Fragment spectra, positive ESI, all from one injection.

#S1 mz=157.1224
69.071	9999 [C5H9+]
111.117	3501 [C8H15+]
139.112	2174 [C9H15O+]
83.086	1744 [C6H11+]
97.066	1649 [C6H9O+]
111.081	1463 [C7H11O+]
55.055	1452 [C4H7+]
93.071	1324 [C7H9+]
97.102	1213 [C7H13+]
121.102	1158 [C9H13+]
81.071	1048 [C6H9+]
95.086	998 [C7H11+]
139.076	800
157.123	584 [precursor]
83.050	545 [C5H7O+]
99.045	540 [C5H7O2+]
79.055	465 [C6H7+]
Call: Likely formula C9H16O2 ([M+H]+, ion C9H17O2+). Likely class: Lactones. Elutes at 11.0 min.
Structure candidates for C9H16O2 [M+H]+, most likely first: Delta-nonalactone, CCCCC1CCCC(=O)O1 (5%) | 5-butan-2-yl-3-methyloxolan-2-one, CCC(C)C1CC(C)C(=O)O1 (4%) | 3-methyl-6-propyloxan-2-one, CCCC1CCC(C)C(=O)O1 (4%) | 7-ethyl-3-methyloxepan-2-one, CCC1CCCC(C)C(=O)O1 (4%) | other (83%)

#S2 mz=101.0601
83.050	9999 [C5H7O+]
55.055	9159 [C4H7+]
101.060	3730 [precursor]
59.050	2934 [C3H7O+]
Call: Ion formula C5H9O2+; adduct and structure open. Likely class: Lactones. May be an in-source fragment. Elutes at 11.0 min.

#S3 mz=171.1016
111.081	9999 [C7H11O+]
125.097	8149 [C8H13O+]
93.071	2861 [C7H9+]
83.086	2773 [C6H11+]
107.086	2619 [C8H11+]
153.091	2203 [C9H13O2+]
69.071	1991
55.055	974
126.092	424
Call: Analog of 3-phenyllactic acid (O=C(O)C(O)Cc1ccccc1); mass difference +4.0313, +H4. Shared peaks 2, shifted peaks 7. So [M+H]+ of C9H14O3. Probably four more hydrogens; the site is not known. The formula is firmer than the structure. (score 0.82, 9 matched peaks). Elutes at 11.0 min.

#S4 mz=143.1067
85.066	9999 [C5H9O+]
97.102	3667 [C7H13+]
83.086	3139 [C6H11+]
55.055	3005 [C4H7+]
69.071	2846 [C5H9+]
97.066	2568 [C6H9O+]
125.097	1982 [C8H13O+]
83.050	1715 [C5H7O+]
69.034	1698 [C4H5O+]
125.060	1104
143.107	1066 [precursor]
67.055	1022 [C5H7+]
107.086	1012 [C8H11+]
79.055	862 [C6H7+]
71.050	762 [C4H7O+]
81.071	761 [C6H9+]
125.071	681
59.050	484 [C3H7O+]
54.035	437
128.063	424
57.071	418 [C4H9+]
Call: Likely formula C8H14O2 ([M+H]+, ion C8H15O2+). Elutes at 11.0 min.

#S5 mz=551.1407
181.050	9999 [C9H9O4+]
137.060	6542 [C8H9O2+]
179.071	3654 [C10H11O3+]
Call: Ion formula C25H27O14+; adduct and structure open. Elutes at 11.0 min.

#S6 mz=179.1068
137.060	9999 [C8H9O2+]
179.107	9357 [precursor]
91.055	9194 [C7H7+]
161.097	4606 [C11H13O+]
119.086	3527 [C9H11+]
133.102	2525 [C10H13+]
137.096	2311 [C9H13O+]
105.070	2042 [C8H9+]
133.065	1943 [C9H9O+]
59.050	1711 [C3H7O+]
121.065	1610 [C8H9O+]
161.133	1544
123.081	1537 [C8H11O+]
95.086	1332 [C7H11+]
121.102	1330 [C9H13+]
147.034	1206
161.060	1149
81.071	1031 [C6H9+]
151.076	1025 [C9H11O2+]
57.071	884 [C4H9+]
151.112	859 [C10H15O+]
93.071	836 [C7H9+]
152.107	813
123.045	793 [C7H7O2+]
135.117	718 [C10H15+]
107.086	705 [C8H11+]
95.050	695 [C6H7O+]
109.102	694 [C8H13+]
Call: Ion formula C11H15O2+; adduct and structure open. Elutes at 11.1 min.

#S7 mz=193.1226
133.102	9999 [C10H13+]
161.024	9320
193.123	5092 [precursor]
147.117	4274 [C11H15+]
175.112	3401 [C12H15O+]
151.112	2949 [C10H15O+]
105.071	2433 [C8H9+]
133.029	2070
93.071	1761 [C7H9+]
91.055	1742 [C7H7+]
119.086	1704 [C9H11+]
147.045	1185
119.050	1141 [C8H7O+]
131.086	1107 [C10H11+]
149.097	1046 [C10H13O+]
161.060	1006
151.076	983 [C9H11O2+]
157.102	837 [C12H13+]
133.066	785 [C9H9O+]
107.086	783 [C8H11+]
59.050	740 [C3H7O+]
147.081	724 [C10H11O+]
109.065	720 [C7H9O+]
147.064	671
175.075	631
105.034	545 [C7H5O+]
137.097	523 [C9H13O+]
95.050	512 [C6H7O+]
Call: Ion formula C12H17O2+; adduct and structure open. Elutes at 11.1 min.
Structure candidates, most likely first: Jasmonic acid, CCC=CCC1C(=O)CCC1CC(=O)O as [M+H-H2O]+ (49%) | C=C(C)C1C=CC2(C)OC(=O)CC2C1 as [M+H]+ (3%) | other (48%)

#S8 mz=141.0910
95.086	9999 [C7H11+]
81.071	4609 [C6H9+]
67.055	3715 [C5H7+]
123.081	2505 [C8H11O+]
95.050	2373 [C6H7O+]
141.092	1966 [precursor]
113.097	1716 [C7H13O+]
71.050	1662 [C4H7O+]
123.117	1612
99.081	1561 [C6H11O+]
97.066	1544 [C6H9O+]
57.035	1203 [C3H5O+]
55.055	1114 [C4H7+]
85.029	1050 [C4H5O2+]
83.086	1031 [C6H11+]
57.071	1012 [C4H9+]
79.055	942 [C6H7+]
99.045	796 [C5H7O2+]
69.071	766 [C5H9+]
85.066	760 [C5H9O+]
83.050	696 [C5H7O+]
81.034	685 [C5H5O+]
93.071	685 [C7H9+]
123.008	674
71.086	563 [C5H11+]
123.045	552
99.056	443
113.060	432 [C6H9O2+]
Call: Likely formula C8H12O2 ([M+H]+, ion C8H13O2+). Elutes at 11.1 min.

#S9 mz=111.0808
111.081	9999 [precursor]
93.071	4062 [C7H9+]
55.055	2046 [C4H7+]
57.035	1365 [C3H5O+]
91.055	1335
67.055	1305 [C5H7+]
83.050	1006 [C5H7O+]
69.071	905 [C5H9+]
83.086	625 [C6H11+]
88.005	577
95.050	557 [C6H7O+]
55.019	477 [C3H3O+]
79.019	406
81.071	310 [C6H9+]
69.034	308 [C4H5O+]
97.010	247
56.966	244
105.045	229
88.024	162
Call: Ion formula C7H11O+; adduct and structure open. Elutes at 11.1 min.

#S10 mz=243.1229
161.097	9999 [C11H13O+]
137.097	8419 [C9H13O+]
165.092	8203 [C10H13O2+]
169.123	5179 [C10H17O2+]
123.081	5035 [C8H11O+]
179.107	4732 [C11H15O2+]
119.086	4632 [C9H11+]
109.065	3713 [C7H9O+]
109.102	3419 [C8H13+]
147.081	3276 [C10H11O+]
97.066	3236 [C6H9O+]
207.103	3098 [C12H15O3+]
133.102	3020 [C10H13+]
207.139	2913
95.086	2809 [C7H11+]
169.087	2721 [C9H13O3+]
189.092	2576 [C12H13O2+]
113.060	2484 [C6H9O2+]
139.112	2266 [C9H15O+]
179.143	2133
81.071	1770 [C6H9+]
121.102	1743 [C9H13+]
167.071	1666 [C9H11O3+]
167.107	1632 [C10H15O2+]
107.086	1597 [C8H11+]
216.078	1504
115.076	1501 [C6H11O2+]
189.128	1448
Call: Likely formula C12H18O5 ([M+H]+, ion C12H19O5+). Elutes at 11.2 min.

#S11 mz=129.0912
83.086	9999 [C6H11+]
69.071	9872 [C5H9+]
55.055	6401 [C4H7+]
111.081	3100 [C7H11O+]
83.050	2605 [C5H7O+]
71.050	2302 [C4H7O+]
129.091	1932 [precursor]
84.045	1817
111.045	1791
59.050	1708 [C3H7O+]
101.060	921 [C5H9O2+]
73.066	909 [C4H9O+]
93.071	892 [C7H9+]
55.019	626 [C3H3O+]
87.081	560 [C5H11O+]
57.071	522 [C4H9+]
67.055	518 [C5H7+]
87.045	488 [C4H7O2+]
69.034	443 [C4H5O+]
111.117	443
Call: Likely formula C7H12O2 ([M+H]+, ion C7H13O2+). Elutes at 11.2 min.

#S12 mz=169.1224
109.065	9999 [C7H9O+]
123.081	5810 [C8H11O+]
95.086	5307 [C7H11+]
107.086	4948 [C8H11+]
81.071	4692 [C6H9+]
55.019	3181 [C3H3O+]
111.045	3044 [C6H7O2+]
123.117	2602 [C9H15+]
126.092	2436
69.071	2215 [C5H9+]
151.112	2084 [C10H15O+]
112.076	2064
109.102	2029 [C8H13+]
151.076	1835
97.065	1572 [C6H9O+]
125.060	1512 [C7H9O2+]
93.034	1405
93.071	1302 [C7H9+]
151.040	1166
105.071	1142 [C8H9+]
169.123	1106 [precursor]
133.102	1089 [C10H13+]
67.055	987 [C5H7+]
79.055	955 [C6H7+]
85.066	871 [C5H9O+]
127.076	864 [C7H11O2+]
95.050	778 [C6H7O+]
91.055	769 [C7H7+]
Call: Likely formula C10H16O2 ([M+H]+, ion C10H17O2+). Elutes at 11.2 min.
Structure candidates for C10H16O2 [M+H]+, most likely first: diosphenol, CC1=C(O)C(=O)C(C(C)C)CC1 (5%) | Geranic acid, CC(C)=CCCC(C)=CC(=O)O (5%) | Massoia lactone, CCCCCC1CC=CC(=O)O1 (4%) | other (86%)

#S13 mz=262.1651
169.086	9999 [C9H13O3+]
163.112	2583 [C11H15O+]
181.123	2293 [C11H17O2+]
227.128	2182 [C12H19O4+]
107.086	1870 [C8H11+]
167.107	1819 [C10H15O2+]
191.107	1203 [C12H15O2+]
209.118	1172 [C12H17O3+]
121.102	655 [C9H13+]
185.118	613 [C10H17O3+]
99.045	459 [C5H7O2+]
105.071	438 [C8H9+]
145.102	428 [C11H13+]
113.060	427 [C6H9O2+]
Call: Likely formula C12H20O5 ([M+NH4]+, ion C12H24NO5+). Elutes at 11.2 min.

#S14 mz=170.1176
97.102	9999 [C7H13+]
126.092	5463 [C7H12NO+]
83.086	4836 [C6H11+]
55.055	4775 [C4H7+]
125.097	3625 [C8H13O+]
107.086	2381 [C8H11+]
112.076	2306 [C6H10NO+]
81.071	1396 [C6H9+]
79.055	1390 [C6H7+]
67.055	1138 [C5H7+]
69.071	1124 [C5H9+]
111.081	743 [C7H11O+]
69.034	736 [C4H5O+]
93.071	554 [C7H9+]
55.019	455 [C3H3O+]
84.082	445 [C5H10N+]
83.050	443 [C5H7O+]
Call: Ion formula probably C9H16NO2+. Elutes at 11.3 min.

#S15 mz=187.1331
85.066	9999 [C5H9O+]
133.102	8539 [C10H13+]
109.102	7065 [C8H13+]
151.112	6401 [C10H15O+]
169.123	5849 [C10H17O2+]
95.086	5385 [C7H11+]
71.050	4709 [C4H7O+]
81.071	3928 [C6H9+]
67.055	3393 [C5H7+]
123.117	2910 [C9H15+]
107.086	2455 [C8H11+]
91.055	1854 [C7H7+]
124.076	1828
113.060	1760 [C6H9O2+]
109.066	1749 [C7H9O+]
57.071	1459 [C4H9+]
159.081	1427
123.081	1374 [C8H11O+]
127.076	1323 [C7H11O2+]
105.070	1240 [C8H9+]
141.128	1129 [C9H17O+]
141.091	1108 [C8H13O2+]
93.071	1096 [C7H9+]
69.071	1013 [C5H9+]
143.086	898
83.086	863 [C6H11+]
125.097	779 [C8H13O+]
111.081	773 [C7H11O+]
Call: Ion formula C10H19O3+; adduct and structure open. Elutes at 11.3 min.

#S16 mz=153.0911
111.081	9999 [C7H11O+]
93.071	9765 [C7H9+]
107.086	6259 [C8H11+]
153.092	5273 [precursor]
111.045	5043 [C6H7O2+]
95.050	4821 [C6H7O+]
125.060	4458 [C7H9O2+]
135.081	3984 [C9H11O+]
125.097	3808 [C8H13O+]
79.055	3625 [C6H7+]
93.034	2822 [C6H5O+]
109.102	2026 [C8H13+]
107.050	2004 [C7H7O+]
135.117	1916
109.065	1544 [C7H9O+]
97.065	1500 [C6H9O+]
91.055	1395 [C7H7+]
81.071	1374 [C6H9+]
95.086	1348 [C7H11+]
97.029	1257 [C5H5O2+]
65.040	1149 [C5H5+]
67.055	1146 [C5H7+]
135.045	1139
69.071	997 [C5H9+]
83.050	954 [C5H7O+]
110.036	834
117.071	812 [C9H9+]
55.055	724 [C4H7+]
Call: Ion formula C9H13O2+; adduct and structure open. Elutes at 11.3 min.

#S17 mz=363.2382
291.196	9999 [C18H27O3+]
273.186	9433 [C18H25O2+]
121.102	9189 [C9H13+]
125.097	5473 [C8H13O+]
139.112	4426 [C9H15O+]
189.113	4043 [C9H17O4+]
107.086	3691 [C8H11+]
81.071	3642 [C6H9+]
251.048	3320
97.102	2917 [C7H13+]
203.128	2619 [C10H19O4+]
211.133	2435
93.071	2319 [C7H9+]
171.102	2291 [C9H15O3+]
185.118	2256 [C10H17O3+]
119.086	2210 [C9H11+]
79.055	2202 [C6H7+]
263.201	1957 [C17H27O2+]
255.175	1792
95.086	1778 [C7H11+]
193.123	1763 [C12H17O2+]
137.097	1743 [C9H13O+]
67.055	1692 [C5H7+]
131.086	1673 [C10H11+]
153.091	1415 [C9H13O2+]
127.076	1401 [C7H11O2+]
149.097	1372 [C10H13O+]
97.066	1357 [C6H9O+]
Call: Likely formula C18H34O7 ([M+H]+, ion C18H35O7+). Elutes at 11.3 min.

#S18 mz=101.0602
83.050	9999 [C5H7O+]
55.055	9257 [C4H7+]
101.060	3615 [precursor]
59.050	2910 [C3H7O+]
Call: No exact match. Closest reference: a known compound, Cc1cc(O)c(C)o1 ([M+H]+ 113.0597), shifted by -12.0000 (-C). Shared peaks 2, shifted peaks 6. That gives C5H8O2 ([M+H]+). The formula is firmer than the structure. Elutes at 11.3 min.

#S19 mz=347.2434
275.201	9999 [C18H27O2+]
293.213	6786 [C18H29O3+]
123.081	6337 [C8H11O+]
81.071	3833 [C6H9+]
99.081	3701 [C6H11O+]
109.065	3327 [C7H9O+]
95.086	3056 [C7H11+]
127.076	3025 [C7H11O2+]
107.086	2915 [C8H11+]
207.139	2727
147.117	2700 [C11H15+]
133.102	2690 [C10H13+]
257.191	2409 [C18H25O+]
121.102	2270 [C9H13+]
97.065	2257 [C6H9O+]
93.071	2254 [C7H9+]
161.133	2189 [C12H17+]
125.097	2137 [C8H13O+]
71.050	2112 [C4H7O+]
189.128	2107 [C13H17O+]
163.112	2106 [C11H15O+]
159.117	2096 [C12H15+]
105.071	2040 [C8H9+]
221.154	1974
119.086	1958 [C9H11+]
153.091	1872 [C9H13O2+]
145.102	1824 [C11H13+]
177.128	1706 [C12H17O+]
Call: Likely formula C18H34O6 ([M+H]+, ion C18H35O6+). Elutes at 11.3 min.

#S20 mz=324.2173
86.097	9999 [C5H12N+]
133.102	6523 [C10H13+]
132.102	6064 [C6H14NO2+]
147.117	4260 [C11H15+]
160.076	3061
131.086	2597 [C10H11+]
105.071	2519 [C8H9+]
175.112	2262 [C12H15O+]
151.112	1693 [C10H15O+]
91.055	1564 [C7H7+]
119.086	1230 [C9H11+]
93.071	1194 [C7H9+]
81.071	1174 [C6H9+]
97.066	964 [C6H9O+]
260.202	958 [C17H26NO+]
109.065	937 [C7H9O+]
193.123	918 [C12H17O2+]
149.096	900 [C10H13O+]
279.081	897
123.081	884 [C8H11O+]
95.086	825 [C7H11+]
181.049	809
69.071	770 [C5H9+]
192.139	752
95.050	739 [C6H7O+]
278.213	666 [C17H28NO2+]
151.076	659
121.102	630 [C9H13+]
Call: Formula C18H29NO4, ion [M+H]+. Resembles JA-L-Ile (CCC=CCC1C(=O)CCC1CC(=O)NC(C(=O)O)C(C)CC) but not peak for peak; possibly an isomer. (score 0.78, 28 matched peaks). Elutes at 11.3 min.

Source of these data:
Species: Mus musculus
Mass spectrometer: Q-Exactive
Study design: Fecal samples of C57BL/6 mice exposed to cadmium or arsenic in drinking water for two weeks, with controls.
Sample: material: feces; strain: C57BL/6; method: nanoLC Q-Exactive positive DDA; time: 2 weeks exposure; medium: drinking water
Project: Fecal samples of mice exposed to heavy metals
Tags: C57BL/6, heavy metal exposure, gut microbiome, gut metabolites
